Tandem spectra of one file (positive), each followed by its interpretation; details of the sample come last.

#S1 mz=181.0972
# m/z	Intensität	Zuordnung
84.0446	31	C4H6NO+ loss of C5H7NO
84.0808	48	C5H10N+ loss of C4H3NO2
86.0966	20
111.9685	67
125.0710	108	C6H9N2O+ loss of C3H4O
129.1025	22
129.9791	34
139.9633	23
153.1021	64	C8H13N2O+ loss of CO
181.0972	999	C9H13N2O2+ precursor
Ion formula C9H13N2O2+; adduct and structure open. Confidence 1.00. RT 31 s.
Candidates for C9H12N2O2 [M+H]+, with the chance of each: CC=C1NC(=O)C2CCCN2C1=O, p=0.09; N-(2-methoxy-3-pyridinyl)propanamide, CCC(=O)Nc1cccnc1OC, p=0.03; not listed, p=0.88

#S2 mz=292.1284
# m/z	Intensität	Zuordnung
84.0445	190	C4H6NO+
107.0492	567	C7H7O+ loss of C7H11N3O3
119.0493	30
125.0710	32
136.0757	999	C8H10NO+ loss of C6H8N2O3
153.0659	83	C7H9N2O2+ loss of C7H9NO2
181.0972	88	C9H13N2O2+ loss of C5H5NO2
202.0862	121	C12H12NO2+ loss of C2H6N2O2
247.1081	676	C13H15N2O3+ loss of CH3NO
275.1025	634	C14H15N2O4+ loss of NH3
Ion formula C14H18N3O4+; adduct and structure open. Confidence 1.00. RT 31 s.
Candidates for C14H17N3O4 [M+H]+, with the chance of each: NC(=O)CCC1NC(=O)C(Cc2ccc(O)cc2)NC1=O (in silico), p=0.12; not listed, p=0.88

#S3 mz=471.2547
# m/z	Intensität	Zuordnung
84.0445	330	C4H6NO+
101.0710	519	C4H9N2O+
183.1494	393	C10H19N2O+
226.1187	895	C10H16N3O3+
227.0665	314
243.1089	525	C9H15N4O4+
244.0929	471	C9H14N3O5+
341.1459	319	C14H21N4O6+ loss of C6H14N2O
358.1722	999	C14H24N5O6+ loss of C6H11NO
471.2533	967	C20H35N6O7+ precursor
Likely formula C20H34N6O7 ([M+H]+, ion C20H35N6O7+). Confidence 0.96. RT 32 s.

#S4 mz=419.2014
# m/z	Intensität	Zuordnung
86.0965	27	C5H12N+
98.0213	21
132.0534	33	C5H7N3Na+
178.0586	131	C6H9N3NaO2+
211.1053	392	C8H16N2NaO3+
302.1583	287	C13H21N5NaO2+ loss of C4H7NO3
313.1269	20
330.1534	634	C14H21N5NaO3+ loss of C3H7NO2
348.1642	392	C14H23N5NaO4+ loss of C3H5NO
419.2013	999	C17H28N6NaO5+ precursor
Likely formula C17H28N6O5 ([M+Na]+, ion C17H28N6NaO5+). Likely class: Polypeptides. Confidence 0.99. RT 32 s.

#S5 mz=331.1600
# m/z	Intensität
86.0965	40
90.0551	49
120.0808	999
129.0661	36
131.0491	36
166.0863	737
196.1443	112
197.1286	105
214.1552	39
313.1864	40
No confident match or formula. RT 34 s.

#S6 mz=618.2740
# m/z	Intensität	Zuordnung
84.0447	270	C4H6NO+
86.0965	999	C5H12N+
133.0605	266	C4H9N2O3+
147.0764	470	C5H11N2O3+
199.0717	276
217.0822	371
226.0830	322
244.0929	618
245.0771	845
261.1195	835	C9H17N4O5+
Likely formula C24H39N7O12 ([M+H]+, ion C24H40N7O12+). Confidence 0.99. RT 34 s.

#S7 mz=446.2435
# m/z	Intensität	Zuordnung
84.0809	410	C5H10N+
86.0966	119	C5H12N+
127.0866	99	C6H11N2O+
129.1022	999	C6H13N2O+
130.0862	75	C6H12NO2+
147.1128	199	C6H15N2O2+
175.0900	119	C7H15N2OS+
226.1552	155	C11H20N3O2+
244.1655	742	C11H22N3O3+
446.2431	500	C19H36N5O5S+ precursor
Likely formula C19H35N5O5S ([M+H]+, ion C19H36N5O5S+). Confidence 0.99. RT 35 s.

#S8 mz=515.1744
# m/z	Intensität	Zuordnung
153.0659	268	C7H9N2O2+
183.1125	302	C9H15N2O2+
229.1181	376	C10H17N2O4+
238.0813	409	C10H12N3O4+
256.0928	999	C10H14N3O5+
282.1082	661	C12H16N3O5+
300.1181	407	C12H18N3O6+
373.1714	259
399.1867	536
417.1982	544	C17H29N4O8+ loss of H3PO4
Ion formula C17H32N4O12P+; adduct and structure open. Confidence 0.98. RT 37 s.

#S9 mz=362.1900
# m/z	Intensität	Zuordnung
84.0445	108	C4H6NO+
86.0965	999	C5H12N+
102.0548	243	C4H8NO2+
120.0657	391	C4H10NO3+
197.1280	261	C10H17N2O2+ loss of C5H11NO5
213.0866	100	C9H13N2O4+ loss of C6H15NO3
215.1390	691	C10H19N2O3+ loss of C5H9NO4
231.0969	169	C9H15N2O5+ loss of C6H13NO2
243.1341	330	C11H19N2O4+ loss of C4H9NO3
326.1725	140	C15H24N3O5+ loss of 2 H2O
Likely formula C15H27N3O7 ([M+H]+, ion C15H28N3O7+). Confidence 0.98. RT 38 s.
Candidates for C15H27N3O7 [M+H]+, with the chance of each: Leu-Glu-Thr, CC(C)CC(N)C(=O)NC(CCC(=O)O)C(=O)NC(C(=O)O)C(C)O, p=0.07; Ile-Glu-Thr, CCC(C)C(N)C(=O)NC(CCC(=O)O)C(=O)NC(C(=O)O)C(C)O, p=0.03; not listed, p=0.90

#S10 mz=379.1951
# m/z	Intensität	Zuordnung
151.0478	209	C5H8N2NaO2+
152.0318	159	C5H7NNaO3+
169.0583	264	C5H10N2NaO3+
233.1260	104	C11H18N2NaO2+ loss of C5H10N2O3
251.1364	100	C11H20N2NaO3+ loss of C5H8N2O2
266.1105	48	C10H17N3NaO4+ loss of C6H11NO
334.1734	128	C15H25N3NaO4+ loss of CH3NO
344.1576	42
362.1685	139	C16H25N3NaO5+ loss of NH3
379.1952	999	C16H28N4NaO5+ precursor
Likely formula C16H28N4O5 ([M+Na]+, ion C16H28N4NaO5+). Confidence 1.00. RT 40 s.

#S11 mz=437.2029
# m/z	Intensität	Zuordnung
86.0964	28
110.0712	132	C5H8N3+
136.0756	250	C8H10NO+
156.0767	97	C6H10N3O2+
185.0917	20
203.1024	999	C8H15N2O4+
207.1126	134	C11H15N2O2+
322.1869	21
Likely formula C20H28N4O7 ([M+H]+, ion C20H29N4O7+). Confidence 0.94. RT 41 s.
Candidates for C20H28N4O7 [M+H]+, with the chance of each: CC(NC(=O)C(N)Cc1ccc(O)cc1)C(=O)N1CCCC1C(=O)NC(CO)C(=O)O (in silico), p=0.14; CC(N)C(=O)NC(Cc1ccc(O)cc1)C(=O)N1CCCC1C(=O)NC(CO)C(=O)O (in silico), p=0.03; not listed, p=0.83

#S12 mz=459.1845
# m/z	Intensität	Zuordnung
138.0524	35	C5H9NNaO2+
214.0473	47	C10H9NNaO3+
225.0849	30	C8H14N2NaO4+
275.0999	156
322.1371	57	C13H21N3NaO5+ loss of C7H7NO2
354.1421	40	C17H21N3NaO4+ loss of C3H7NO3
372.1529	229	C17H23N3NaO5+ loss of C3H5NO2
397.1848	87	C19H26N4NaO4+ loss of CH2O3
441.1745	128	C20H26N4NaO6+ loss of H2O
459.1846	999	C20H28N4NaO7+ precursor
Likely formula C20H28N4O7 ([M+Na]+, ion C20H28N4NaO7+). Confidence 0.99. RT 42 s.

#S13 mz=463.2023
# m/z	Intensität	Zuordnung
84.0446	121	C4H6NO+
86.0965	999	C5H12N+
102.0550	247	C4H8NO2+
130.0498	110	C5H8NO3+
182.0451	118	C8H8NO4+
199.0710	106	C8H11N2O4+
217.0818	442	C8H13N2O5+
219.1346	366	C9H19N2O4+
245.0768	887	C9H13N2O6+
358.1622	87
Likely formula C18H30N4O10 ([M+H]+, ion C18H31N4O10+). Confidence 1.00. RT 42 s.
Candidates for C18H30N4O10 [M+H]+, with the chance of each: CC(C)CC(NC(=O)C(CCC(=O)O)NC(=O)C(N)CC(=O)O)C(=O)NC(CO)C(=O)O (in silico), p=0.06; CCC(C)C(NC(=O)C(CCC(=O)O)NC(=O)C(N)CC(=O)O)C(=O)NC(CO)C(=O)O (in silico), p=0.04; not listed, p=0.90

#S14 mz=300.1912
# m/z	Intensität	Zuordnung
86.0965	259	C5H12N+
183.1491	999	C10H19N2O+ loss of C4H7NO3
187.1076	335	C8H15N2O3+ loss of C6H11NO
203.1389	102	C9H19N2O3+ loss of C5H7NO
211.1441	371	C11H19N2O2+ loss of C3H7NO2
300.1914	192	C14H26N3O4+ precursor
Likely formula C14H25N3O4 ([M+H]+, ion C14H26N3O4+). Confidence 0.91. RT 42 s.

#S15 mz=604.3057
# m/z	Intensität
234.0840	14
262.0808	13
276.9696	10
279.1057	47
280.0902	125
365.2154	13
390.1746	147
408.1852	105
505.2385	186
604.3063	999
Likely formula C26H43N7O8 ([M+Na]+, ion C26H43N7NaO8+). Likely class: Polypeptides. Confidence 0.98. RT 46 s.
Candidates for C26H43N7O8 [M+Na]+, with the chance of each: CC(C)C(NC(=O)C1CCCN1C(=O)C(CCCCN)NC(=O)C(CCC(N)=O)NC(=O)C1CCC(=O)N1)C(=O)O (in silico), p=0.14; not listed, p=0.86

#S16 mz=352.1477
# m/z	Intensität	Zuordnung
124.0365	16
136.0756	51	C8H10NO+
142.0475	680	C4H9NNaO3+
205.0940	85	C9H14N2NaO2+ loss of C5H9NO4
233.0895	157	C10H14N2NaO3+ loss of C4H9NO3
235.1443	20
251.0999	72	C10H16N2NaO4+ loss of C4H7NO2
290.1471	267	C13H21N3NaO3+ loss of CH2O3
334.1374	55	C14H21N3NaO5+ loss of H2O
352.1480	999	C14H23N3NaO6+ precursor
Likely formula C14H23N3O6 ([M+Na]+, ion C14H23N3NaO6+). Confidence 0.96. RT 47 s.

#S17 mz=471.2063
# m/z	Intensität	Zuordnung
211.1073	87	C10H15N2O3+
239.0641	100	C8H12N2NaO5+
257.0746	134	C8H14N2NaO6+
324.1537	156
342.1634	90	C13H25N3NaO6+ loss of C5H7NO3
352.1485	76
370.1593	168
409.2068	74	C17H30N4NaO6+ loss of CH2O3
453.1966	97	C18H30N4NaO8+ loss of H2O
471.2059	999	C18H32N4NaO9+ precursor
Likely formula C18H32N4O9 ([M+Na]+, ion C18H32N4NaO9+). Confidence 0.98. RT 48 s.

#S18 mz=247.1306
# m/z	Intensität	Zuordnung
86.0965	999	C5H12N+ loss of C5H7NO5
88.0394	65	C3H6NO2+ loss of C7H13NO3
104.0529	337
116.0706	518	C5H10NO2+ loss of C5H9NO3
132.1020	430	C6H14NO2+ loss of C4H5NO3
155.1178	83	C8H15N2O+ loss of C2H4O4
183.1129	53	C9H15N2O2+ loss of CH2O2 + H2O
199.1080	54	C9H15N2O3+ loss of CH4O2
201.1233	859	C9H17N2O3+ loss of CH2O2
247.1312	219	C10H19N2O5+ precursor
Likely formula C10H18N2O5 ([M+H]+, ion C10H19N2O5+). Confidence 0.94. RT 48 s.
Candidates for C10H18N2O5 [M+H]+, with the chance of each: beta-Aspartylleucine, CC(C)CC(NC(=O)CC(N)C(=O)O)C(=O)O, p=0.43; Asp-Ile, CCC(C)C(NC(=O)C(N)CC(=O)O)C(=O)O, p=0.03; not listed, p=0.54

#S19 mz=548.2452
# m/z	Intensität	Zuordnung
211.1055	106	C8H16N2NaO3+
322.1382	113
330.1536	157
340.1485	216
348.1644	120
419.2010	192	C17H28N6NaO5+ loss of C5H7NO3
431.2034	100
459.1948	160	C19H28N6NaO6+ loss of C3H7NO2
477.2084	93
548.2445	999	C22H35N7NaO8+ precursor
Likely formula C22H35N7O8 ([M+Na]+, ion C22H35N7NaO8+). Confidence 0.97. RT 51 s.

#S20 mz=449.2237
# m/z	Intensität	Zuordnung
86.0965	999	C5H12N+
120.0655	99	C4H10NO3+
173.1284	82	C8H17N2O2+
181.0606	70	C8H9N2O3+
189.0865	66	C7H13N2O4+
199.0710	101	C8H11N2O4+
215.1387	40
217.0822	110	C8H13N2O5+
233.1504	122	C10H21N2O4+
312.1542	144	C14H22N3O5+ loss of C4H11NO4
Likely formula C18H32N4O9 ([M+H]+, ion C18H33N4O9+). Confidence 0.99. RT 53 s.
Candidates for C18H32N4O9 [M+H]+, with the chance of each: CCC(C)C(NC(=O)C(CO)NC(=O)C(N)CCC(=O)O)C(=O)NC(C(=O)O)C(C)O (in silico), p=0.09; CC(C)CC(NC(=O)C(CO)NC(=O)C(N)CCC(=O)O)C(=O)NC(C(=O)O)C(C)O (in silico), p=0.03; not listed, p=0.88

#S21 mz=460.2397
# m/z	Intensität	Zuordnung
83.0605	172	C4H7N2+
84.0445	258	C4H6NO+
86.0965	999	C5H12N+
195.0763	150	C9H11N2O3+
203.1392	200	C9H19N2O3+
212.1030	463	C9H14N3O3+
230.1135	142	C9H16N3O4+
240.0979	379	C10H14N3O4+
258.1084	195	C10H16N3O5+
442.2293	243	C19H32N5O7+ loss of H2O
Likely formula C19H33N5O8 ([M+H]+, ion C19H34N5O8+). Confidence 0.99. RT 57 s.

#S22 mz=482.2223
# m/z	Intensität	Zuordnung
263.0648	38
280.0901	296
281.0757	28
298.1006	289
365.1795	75	C15H26N4NaO5+ loss of C4H7NO3
393.1742	39	C16H26N4NaO6+ loss of C3H7NO2
408.1915	105
411.1858	353
464.2088	83
482.2220	999	C19H33N5NaO8+ precursor
Likely formula C19H33N5O8 ([M+Na]+, ion C19H33N5NaO8+). Another ion of the same compound would help confirm this. Confidence 0.92. RT 59 s.

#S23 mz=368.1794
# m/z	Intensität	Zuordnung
110.0714	24	C5H8N3+
140.0681	121	C5H11NNaO2+
170.0424	68	C5H9NNaO4+ loss of C10H18N2O2
239.1367	206	C10H20N2NaO3+ loss of C5H7NO3
251.0999	84	C10H16N2NaO4+ loss of C5H11NO2
252.0831	65	C10H15NNaO5+ loss of C5H12N2O
269.1104	499	C10H18N2NaO5+ loss of C5H9NO
350.1700	44	C15H25N3NaO5+ loss of H2O
351.1528	65	C15H24N2NaO6+ loss of NH3
368.1794	999	C15H27N3NaO6+ precursor
Likely formula C15H27N3O6 ([M+Na]+, ion C15H27N3NaO6+). Confidence 1.00. RT 61 s.

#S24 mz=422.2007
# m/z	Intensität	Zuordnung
138.0529	15	C5H9NNaO2+
180.0742	56	C6H11N3NaO2+
208.0689	55	C7H11N3NaO3+
226.0802	194	C7H13N3NaO4+ loss of C10H16N2O2
279.1427	169	C11H20N4NaO3+ loss of C6H9NO3
307.1353	22
308.1194	15
325.1483	303	C12H22N4NaO5+ loss of C5H7NO
405.1763	72	C17H26N4NaO6+ loss of NH3
422.2019	999	C17H29N5NaO6+ precursor
Likely formula C17H29N5O6 ([M+Na]+, ion C17H29N5NaO6+). Confidence 0.99. RT 63 s.
Candidates for C17H29N5O6 [M+Na]+, with the chance of each: CC(C)C(NC(=O)C(CCC(N)=O)NC(=O)CN)C(=O)N1CCCC1C(=O)O, p=0.08; CC(NC(=O)C(N)CC(N)=O)C(=O)NC(C(=O)N1CCCC1C(=O)O)C(C)C (in silico), p=0.05; CC(C)C(NC(=O)CNC(=O)C(N)CCC(N)=O)C(=O)N1CCCC1C(=O)O (in silico), p=0.03; not listed, p=0.84

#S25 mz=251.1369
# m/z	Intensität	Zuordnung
84.9597	15
110.0714	10
138.0526	434	C5H9NNaO2+ loss of C6H11NO
146.0601	29	C9H8NO+ loss of C2H12NNaO2
152.0317	54	C5H7NNaO3+ loss of C6H13N
154.0839	333	C6H13NNaO2+ loss of C5H7NO
158.9281	12
204.9333	11
232.9278	63
251.1367	999	C11H20N2NaO3+ precursor
Ion formula C11H20N2NaO3+; adduct and structure open. May be an in-source fragment. Confidence 0.99. RT 63 s.

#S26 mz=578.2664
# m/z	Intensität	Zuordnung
84.0445	286	C4H6NO+
86.0965	999	C5H12N+
173.1285	726	C8H17N2O2+
201.1231	278	C9H17N2O3+
231.0977	235	C9H15N2O5+
241.0824	400	C10H13N2O5+
310.1019	302	C13H16N3O6+
328.1135	512	C13H18N3O7+
346.1257	246
395.1936	249	C18H27N4O6+ loss of C5H13NO6
Likely formula C23H39N5O12 ([M+H]+, ion C23H40N5O12+). Likely class: Polypeptides. Confidence 0.94. RT 64 s.
Candidates for C23H39N5O12 [M+H]+, with the chance of each: CCC(C)C(NC(=O)C(CO)NC(=O)C(CCC(=O)O)NC(=O)C(N)CCC(=O)O)C(=O)NC(C(=O)O)C(C)O (in silico), p=0.10; not listed, p=0.90

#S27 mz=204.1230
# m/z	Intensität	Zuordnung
84.0444	65	C4H6NO+ loss of C5H12O3
88.0393	270	C3H6NO2+ loss of C6H12O2
102.0549	580	C4H8NO2+ loss of C5H10O2
116.0705	632	C5H10NO2+ loss of C4H8O2
126.0913	81	C7H12NO+ loss of C2H6O3
134.0811	999	C5H12NO3+ loss of C4H6O
154.0863	79	C8H12NO2+ loss of CH6O2
156.0853	89
172.0968	135	C8H14NO3+ loss of CH4O
186.1124	657	C9H16NO3+ loss of H2O
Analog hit: 3-hydroxypentanoyl homoserine | CCC(O)CC(=O)NC(CCO)C(=O)O | [M+H]+ | delta -15.9949 | -O. So [M+H]+ of C9H17NO4. Suggests one oxygen fewer (a deoxy form). The formula is firmer than the structure. RT 65 s.

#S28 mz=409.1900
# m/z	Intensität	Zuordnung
118.0650	25
144.0807	35
146.0600	217	C9H8NO+
159.0916	30
188.0705	999	C11H10NO2+
205.0972	254	C11H13N2O2+
Ion formula C22H25N4O4+; adduct and structure open. Confidence 0.99. RT 67 s.
Candidates for C11H12N2O2 [2M+H]+, with the chance of each: Tryptophan, NC(Cc1c[nH]c2ccccc12)C(=O)O, p=0.30; not listed, p=0.70

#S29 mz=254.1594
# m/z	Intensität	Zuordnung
85.0285	999	C4H5O2+ loss of C6H19NO4
91.0389	64	C3H7O3+ loss of C7H17NO3
97.0284	209	C5H5O2+ loss of C5H19NO4
109.0285	83	C6H5O2+ loss of C4H19NO4
127.0389	349	C6H7O3+ loss of C4H17NO3
145.0495	607
163.0597	111
195.1128	118
220.0970	83
254.1610	108	C10H24NO6+ precursor
Likely formula C10H20O6 ([M+NH4]+, ion C10H24NO6+). Confidence 0.99. RT 68 s.
Candidates for C10H20O6 [M+NH4]+, with the chance of each: Butyl-a-glucopyranoside, CCCCOC1OC(CO)C(O)C(O)C1O, p=0.29; 2-butan-2-yloxy-6-(hydroxymethyl)oxane-3,4,5-triol, CCC(C)OC1OC(CO)C(O)C(O)C1O, p=0.09; 2-(hydroxymethyl)-6-(2-methylpropoxy)oxane-3,4,5-triol, CC(C)COC1OC(CO)C(O)C(O)C1O, p=0.07; n-butyl-beta-d-fructopyranoside, CCCCOC1(CO)OCC(O)C(O)C1O, p=0.03; not listed, p=0.52

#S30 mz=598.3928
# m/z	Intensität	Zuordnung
84.0445	390	C4H6NO+
86.0966	667	C5H12N+
101.0710	569	C4H9N2O+
129.1028	129	C6H13N2O+
147.1133	108	C6H15N2O2+
181.0980	97	C9H13N2O2+
199.1805	413	C11H23N2O+
244.1655	672	C11H22N3O3+
355.1992	332
598.3934	999	C28H52N7O7+ precursor
Likely formula C28H51N7O7 ([M+H]+, ion C28H52N7O7+). Confidence 1.00. RT 69 s.

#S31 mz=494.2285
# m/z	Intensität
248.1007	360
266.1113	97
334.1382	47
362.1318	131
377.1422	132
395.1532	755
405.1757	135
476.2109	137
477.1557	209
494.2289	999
Unknown. RT 73 s.

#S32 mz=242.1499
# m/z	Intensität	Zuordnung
84.0445	330	C4H6NO+ loss of C7H14N2O2
86.0965	837	C5H12N+ loss of C6H8N2O3
113.0710	23
129.0658	136	C5H9N2O2+ loss of C6H11NO
141.0657	109	C6H9N2O2+ loss of C5H11NO
197.1283	947	C10H17N2O2+ loss of CH3NO
225.1234	999	C11H17N2O3+ loss of NH3
242.1501	39	C11H20N3O3+ precursor
Ion formula C11H20N3O3+; adduct and structure open. Likely class: Carboxylic acids and derivatives. Confidence 1.00. RT 75 s.

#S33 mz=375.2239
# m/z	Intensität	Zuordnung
86.0965	999	C5H12N+
129.1022	583	C6H13N2O+
143.1179	219	C7H15N2O+
157.0974	369	C7H13N2O2+
171.1130	784	C8H15N2O2+
205.1182	590	C8H17N2O4+ loss of C8H14N2O2
225.1594	286	C12H21N2O2+ loss of C4H10N2O4
244.1296	126	C10H18N3O4+ loss of C6H13NO2
262.1389	144	C10H20N3O5+ loss of C6H11NO
270.1809	421	C13H24N3O3+ loss of C3H7NO3
Likely formula C16H30N4O6 ([M+H]+, ion C16H31N4O6+). Likely class: Polypeptides. Confidence 1.00. RT 76 s.
Candidates for C16H30N4O6 [M+H]+, with the chance of each: CCC(C)C(N)C(=O)NCC(=O)NC(C(=O)NC(CO)C(=O)O)C(C)C (in silico), p=0.06; CC(C)CC(N)C(=O)NCC(=O)NC(C(=O)NC(CO)C(=O)O)C(C)C (in silico), p=0.05; not listed, p=0.89

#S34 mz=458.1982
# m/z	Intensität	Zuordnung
101.0710	50	C4H9N2O+
173.0297	62	C3H9O8+
226.0930	57	C7H16NO7+
226.1188	75	C10H16N3O3+
230.1140	108	C9H16N3O4+
330.1405	77	C11H24NO10+ loss of C5H8N2O2
345.1774	92	C13H29O10+ loss of C3H3N3O2
396.1993	51	C15H30N3O9+ loss of CH2O3
440.1862	111	C16H30N3O11+ loss of H2O
458.1991	999	C16H32N3O12+ precursor
Formula only (level 4): C16H31N3O12, [M+H]+. RT 78 s.

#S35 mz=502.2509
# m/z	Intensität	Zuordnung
86.0965	21
131.0816	52	C5H11N2O2+
183.1129	82	C9H15N2O2+
199.1075	452	C9H15N2O3+
227.1027	699	C10H15N2O4+
229.1183	255	C10H17N2O4+
245.1137	27
247.1289	58	C10H19N2O5+
326.1704	73	C15H24N3O5+ loss of C6H12N2O4
344.1818	999	C15H26N3O6+ loss of C6H10N2O3
Likely formula C21H35N5O9 ([M+H]+, ion C21H36N5O9+). Confidence 0.98. RT 81 s.

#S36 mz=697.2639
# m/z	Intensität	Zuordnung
219.1108	45	C10H16N2NaO2+
267.0597	49
306.1414	69
324.1523	500
354.1279	68
453.1948	430
551.3366	46
568.2225	200	C22H35N5NaO11+ loss of C5H7NO3
679.2563	64	C27H40N6NaO13+ loss of H2O
697.2645	999	C27H42N6NaO14+ precursor
Likely formula C27H42N6O14 ([M+Na]+, ion C27H42N6NaO14+). Confidence 0.95. RT 83 s.

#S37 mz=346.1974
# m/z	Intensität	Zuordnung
84.0444	115	C4H6NO+
86.0965	416	C5H12N+
102.0549	231	C4H8NO2+
118.0862	408	C5H12NO2+
152.0568	85
183.1128	629	C9H15N2O2+ loss of C6H13NO4
199.1802	221	C11H23N2O+ loss of C4H5NO5
201.1232	999	C9H17N2O3+ loss of C6H11NO3
227.1757	78	C12H23N2O2+ loss of C3H5NO4
229.1182	853	C10H17N2O4+ loss of C5H11NO2
Likely formula C15H27N3O6 ([M+H]+, ion C15H28N3O6+). Confidence 0.99. RT 87 s.
Candidates for C15H27N3O6 [M+H]+, with the chance of each: Glu-Val-Val, CC(C)C(NC(=O)C(NC(=O)C(N)CCC(=O)O)C(C)C)C(=O)O, p=0.45; Val-Glu-Val, CC(C)C(N)C(=O)NC(CCC(=O)O)C(=O)NC(C(=O)O)C(C)C, p=0.04; Leu-Asp-Val, CC(C)CC(N)C(=O)NC(CC(=O)O)C(=O)NC(C(=O)O)C(C)C, p=0.03; not listed, p=0.48

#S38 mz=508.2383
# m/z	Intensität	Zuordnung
169.0582	127	C5H10N2NaO3+
248.1011	111	C10H15N3NaO3+
266.1111	262	C10H17N3NaO4+
274.1393	114	C11H20N3O5+
280.0905	112	C10H15N3NaO5+
298.1005	215
379.1953	205	C16H28N4NaO5+ loss of C5H7NO3
395.1530	321	C15H24N4NaO7+ loss of C6H11NO
490.2276	91	C21H33N5NaO7+ loss of H2O
508.2377	999	C21H35N5NaO8+ precursor
Likely formula C21H35N5O8 ([M+Na]+, ion C21H35N5NaO8+). Confidence 0.94. RT 87 s.

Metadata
Organisms in the study include: Pseudomonas, Bacillus
Acquired on: Q Exactive
Study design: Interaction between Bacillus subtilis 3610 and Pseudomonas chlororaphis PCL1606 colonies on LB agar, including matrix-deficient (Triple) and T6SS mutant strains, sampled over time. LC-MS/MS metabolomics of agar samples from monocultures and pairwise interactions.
Medium: LB agar
Time: 24 h
Dataset: Pseud Bac timecourse 2
